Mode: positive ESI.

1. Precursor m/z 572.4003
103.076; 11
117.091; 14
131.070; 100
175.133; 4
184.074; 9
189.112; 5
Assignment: Ion C27H58NO11+, likely [M+NH4]+ of C27H54O11; structure open. (p = 0.99). Retention time: 499 s.
Peak assignments: 189.112 C9H17O4+ | 175.133 C9H19O3+ | 131.070 C6H11O3+ | 117.091 C6H13O2+ | 103.076 C5H11O2+
Candidates for C27H54O11 [M+NH4]+, with the chance of each: CC(O)COC(C)COC(C)COC(C)COC(C)COC(C)COC(C)COC(C)COC(C)C(=O)O (in silico): 21% | CC(O)COC(C)COC(C)COC(C)C(=O)OC(C)COC(C)COC(C)COC(C)COC(C)CO: 6% | CC(O)COC(C)COC(C)COC(C)COC(C)COC(C)COC(C)COC(C)COCCC(=O)O: 4% | not listed: 69%

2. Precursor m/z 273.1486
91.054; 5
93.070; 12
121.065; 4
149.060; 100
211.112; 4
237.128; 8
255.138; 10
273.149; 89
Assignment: Composition C17H21O3+; not identified further. (p = 0.99). Retention time: 499 s.
Peak assignments: 273.149 precursor | 255.138 C17H19O2+ | 237.128 C17H17O+ | 211.112 C15H15O+ | 149.060 C9H9O2+ | 121.065 C8H9O+ | 93.070 C7H9+ | 91.054 C7H7+

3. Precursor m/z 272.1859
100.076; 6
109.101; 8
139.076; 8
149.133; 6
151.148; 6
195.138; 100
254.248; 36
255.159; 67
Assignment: Ion C14H26NO4+, likely [M+NH4]+ of C14H22O4; structure open. (p = 0.96). Retention time: 503 s.
Peak assignments: 255.159 C14H23O4+ | 195.138 C12H19O2+ | 151.148 C11H19+ | 149.133 C11H17+ | 139.076 C8H11O2+ | 109.101 C8H13+

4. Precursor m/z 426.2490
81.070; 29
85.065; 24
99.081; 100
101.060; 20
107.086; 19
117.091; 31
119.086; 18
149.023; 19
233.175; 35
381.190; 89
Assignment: Ion C22H36NO7+, likely [M+NH4]+ of C22H32O7; structure open. (p = 0.90). Retention time: 506 s.
Peak assignments: 381.190 C20H29O7+ | 233.175 C12H25O4+ | 149.023 C8H5O3+ | 119.086 C9H11+ | 117.091 C6H13O2+ | 107.086 C8H11+ | 101.060 C5H9O2+ | 99.081 C6H11O+ | 85.065 C5H9O+ | 81.070 C6H9+
Candidates for C22H32O7 [M+NH4]+, with the chance of each: CC(=O)OC1C(O)C2C(C)C3=CC(=O)OC3(O)CC2C2(C)CCCC(C)(CO)C12: 20% | not listed: 80%

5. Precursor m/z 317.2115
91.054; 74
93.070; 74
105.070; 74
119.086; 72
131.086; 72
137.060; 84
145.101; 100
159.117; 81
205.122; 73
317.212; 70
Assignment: Ion C20H29O3+, likely [M+H]+ of C20H28O3; structure open. (p = 0.72). Retention time: 507 s.
Peak assignments: 317.212 precursor | 205.122 C13H17O2+ | 159.117 C12H15+ | 145.101 C11H13+ | 137.060 C8H9O2+ | 131.086 C10H11+ | 119.086 C9H11+ | 105.070 C8H9+ | 93.070 C7H9+ | 91.054 C7H7+
Candidates for C20H28O3 [M+H]+, with the chance of each: CC(C)c1ccc2c(c1)C(O)CC1C(C)(C(=O)O)CCCC21C: 6% | CCC=CC=COC=CC=CCC=CCC=CCCCC(=O)O: 5% | not listed: 89%

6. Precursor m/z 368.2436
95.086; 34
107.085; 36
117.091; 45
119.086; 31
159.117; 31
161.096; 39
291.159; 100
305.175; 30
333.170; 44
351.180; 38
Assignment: Composition C20H34NO5+; not identified further. (p = 0.98). Retention time: 508 s.
Peak assignments: 305.175 C18H25O4+ | 291.159 C17H23O4+ | 161.096 C11H13O+ | 159.117 C12H15+ | 119.086 C9H11+ | 117.091 C6H13O2+ | 107.085 C8H11+ | 95.086 C7H11+

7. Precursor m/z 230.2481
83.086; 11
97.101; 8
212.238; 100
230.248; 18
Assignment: Ion C14H32NO+, likely [M+H]+ of C14H31NO; structure open. (p = 0.99). Retention time: 509 s.
Peak assignments: 230.248 precursor | 212.238 C14H30N+ | 97.101 C7H13+ | 83.086 C6H11+

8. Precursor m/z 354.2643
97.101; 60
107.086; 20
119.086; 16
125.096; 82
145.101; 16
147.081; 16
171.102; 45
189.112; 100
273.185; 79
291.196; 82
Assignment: Ion C20H36NO4+, likely [M+NH4]+ of C20H32O4; structure open. (p = 0.77). Retention time: 513 s.
Peak assignments: 291.196 C18H27O3+ | 273.185 C18H25O2+ | 189.112 C9H17O4+ | 171.102 C9H15O3+ | 147.081 C10H11O+ | 145.101 C11H13+ | 125.096 C8H13O+ | 119.086 C9H11+ | 107.086 C8H11+ | 97.101 C7H13+

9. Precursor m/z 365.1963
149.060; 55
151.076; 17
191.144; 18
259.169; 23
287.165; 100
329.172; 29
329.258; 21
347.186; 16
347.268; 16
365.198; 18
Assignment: Ion C20H29O6+, likely [M+H]+ of C20H28O6; structure open. (p = 0.94). Retention time: 515 s.
Peak assignments: 365.198 precursor | 347.186 C20H27O5+ | 287.165 C18H23O3+ | 259.169 C17H23O2+ | 191.144 C13H19O+ | 151.076 C9H11O2+ | 149.060 C9H9O2+
Candidates for C20H28O6 [M+H]+, with the chance of each: CC(=O)OC1CCC(C)(C)C2(O)C(O)C3C(=O)C4=C(CC3CC12)OCC4: 10% | COC(=O)C1(C)CCCC2(C)C1CCC1(O)OC12CCC1=CCOC1=O: 4% | not listed: 86%

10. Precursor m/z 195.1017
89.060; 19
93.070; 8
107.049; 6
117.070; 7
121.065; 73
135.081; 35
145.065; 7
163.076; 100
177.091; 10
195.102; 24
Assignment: Ion C11H15O3+, likely [M+H]+ of C11H14O3; structure open. (p = 0.73). Retention time: 516 s.
Peak assignments: 195.102 precursor | 177.091 C11H13O2+ | 163.076 C10H11O2+ | 145.065 C10H9O+ | 135.081 C9H11O+ | 121.065 C8H9O+ | 117.070 C9H9+ | 107.049 C7H7O+ | 93.070 C7H9+

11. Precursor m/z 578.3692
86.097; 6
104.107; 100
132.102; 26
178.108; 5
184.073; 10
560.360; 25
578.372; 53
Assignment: Ion formula probably C32H52NO8+. (p = 0.52). Retention time: 526 s.
Peak assignments: 578.372 precursor | 560.360 C32H50NO7+ | 178.108 C7H16NO4+ | 132.102 C6H14NO2+ | 104.107 C5H14NO+ | 86.097 C5H12N+

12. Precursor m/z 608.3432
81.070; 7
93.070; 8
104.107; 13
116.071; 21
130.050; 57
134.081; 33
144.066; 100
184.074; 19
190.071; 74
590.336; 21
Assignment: Precursor ion composition C32H50NO10+; no structure assigned. Retention time: 528 s.
Peak assignments: 190.071 C7H12NO5+ | 184.074 C9H12O4+• | 144.066 C6H10NO3+ | 134.081 C5H12NO3+ | 130.050 C5H8NO3+ | 116.071 C5H10NO2+ | 104.107 C5H14NO+ | 93.070 C7H9+ | 81.070 C6H9+

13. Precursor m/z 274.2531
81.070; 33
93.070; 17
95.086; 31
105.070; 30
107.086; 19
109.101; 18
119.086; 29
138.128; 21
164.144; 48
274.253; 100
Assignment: Composition C19H32N+; not identified further. (p = 0.98). Retention time: 528 s.
Peak assignments: 274.253 precursor | 164.144 C11H18N+ | 138.128 C9H16N+ | 119.086 C9H11+ | 109.101 C8H13+ | 107.086 C8H11+ | 105.070 C8H9+ | 95.086 C7H11+ | 93.070 C7H9+ | 81.070 C6H9+

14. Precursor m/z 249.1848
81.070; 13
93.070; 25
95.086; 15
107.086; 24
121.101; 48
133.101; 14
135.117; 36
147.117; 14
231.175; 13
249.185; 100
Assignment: Composition C16H25O2+; not identified further. (p = 1.00). Retention time: 539 s.
Peak assignments: 249.185 precursor | 231.175 C16H23O+ | 147.117 C11H15+ | 135.117 C10H15+ | 133.101 C10H13+ | 121.101 C9H13+ | 107.086 C8H11+ | 95.086 C7H11+ | 93.070 C7H9+ | 81.070 C6H9+

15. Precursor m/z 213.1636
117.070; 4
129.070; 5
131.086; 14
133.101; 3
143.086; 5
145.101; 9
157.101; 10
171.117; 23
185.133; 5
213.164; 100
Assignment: Composition C16H21+; not identified further. (p = 1.00). Retention time: 540 s.
Peak assignments: 213.164 precursor | 185.133 C14H17+ | 171.117 C13H15+ | 157.101 C12H13+ | 145.101 C11H13+ | 143.086 C11H11+ | 133.101 C10H13+ | 131.086 C10H11+ | 129.070 C10H9+ | 117.070 C9H9+

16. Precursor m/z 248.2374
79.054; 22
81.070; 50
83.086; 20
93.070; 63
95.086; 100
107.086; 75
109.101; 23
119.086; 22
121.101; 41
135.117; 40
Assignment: Composition C17H30N+; not identified further. (p = 1.00). Retention time: 543 s.
Peak assignments: 135.117 C10H15+ | 121.101 C9H13+ | 119.086 C9H11+ | 109.101 C8H13+ | 107.086 C8H11+ | 95.086 C7H11+ | 93.070 C7H9+ | 83.086 C6H11+ | 81.070 C6H9+ | 79.054 C6H7+

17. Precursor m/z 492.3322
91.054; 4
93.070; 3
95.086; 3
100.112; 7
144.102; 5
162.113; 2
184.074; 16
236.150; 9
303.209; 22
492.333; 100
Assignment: LDGTS 18:5, C28H45NO6, [M+H]+; lyso-DGTS or lyso-DGTA betaine lipid by its class-specific fragments. Retention time: 550 s.
Peak assignments: 492.333 precursor | 236.150 C10H22NO5+ | 162.113 C7H16NO3+ | 144.102 C7H14NO2+ | 100.112 C6H14N+ | 95.086 C7H11+ | 93.070 C7H9+ | 91.054 C7H7+

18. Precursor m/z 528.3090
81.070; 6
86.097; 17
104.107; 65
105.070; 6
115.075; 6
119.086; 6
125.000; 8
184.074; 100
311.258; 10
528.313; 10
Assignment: Fragments are those of a lysophosphatidylcholine. Mass fits LPC 19:5, C27H46NO7P, as [M+H]+. Double-bond position and branching are not determined. Retention time: 562 s.
Peak assignments: 528.313 precursor | 311.258 C19H35O3+ | 184.074 C5H15NO4P+ | 125.000 C2H6O4P+ | 119.086 C9H11+ | 115.075 C6H11O2+ | 105.070 C8H9+ | 104.107 C5H14NO+ | 86.097 C5H12N+ | 81.070 C6H9+

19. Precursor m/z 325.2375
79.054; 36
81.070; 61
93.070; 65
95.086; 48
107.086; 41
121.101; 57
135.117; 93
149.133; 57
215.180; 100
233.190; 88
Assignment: Composition C19H33O4+; not identified further. (p = 1.00). Retention time: 562 s.
Peak assignments: 233.190 C16H25O+ | 215.180 C16H23+ | 149.133 C11H17+ | 135.117 C10H15+ | 121.101 C9H13+ | 107.086 C8H11+ | 95.086 C7H11+ | 93.070 C7H9+ | 81.070 C6H9+ | 79.054 C6H7+

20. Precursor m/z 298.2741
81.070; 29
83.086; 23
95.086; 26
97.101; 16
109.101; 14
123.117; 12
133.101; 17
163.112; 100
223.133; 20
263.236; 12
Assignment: Composition C18H36NO2+; not identified further. (p = 1.00). Retention time: 563 s.
Peak assignments: 263.236 C18H31O+ | 163.112 C11H15O+ | 133.101 C10H13+ | 123.117 C9H15+ | 109.101 C8H13+ | 97.101 C7H13+ | 95.086 C7H11+ | 83.086 C6H11+ | 81.070 C6H9+

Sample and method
Source given for the study: Ocean Environmental Samples
Acquired on: Q Exactive
Study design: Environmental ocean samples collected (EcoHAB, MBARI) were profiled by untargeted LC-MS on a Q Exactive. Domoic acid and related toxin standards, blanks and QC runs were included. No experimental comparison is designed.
Sample: method: Q Exactive
Dataset: 220420 EcoHABMBARI0421 EnvMetabOrbi
Accession: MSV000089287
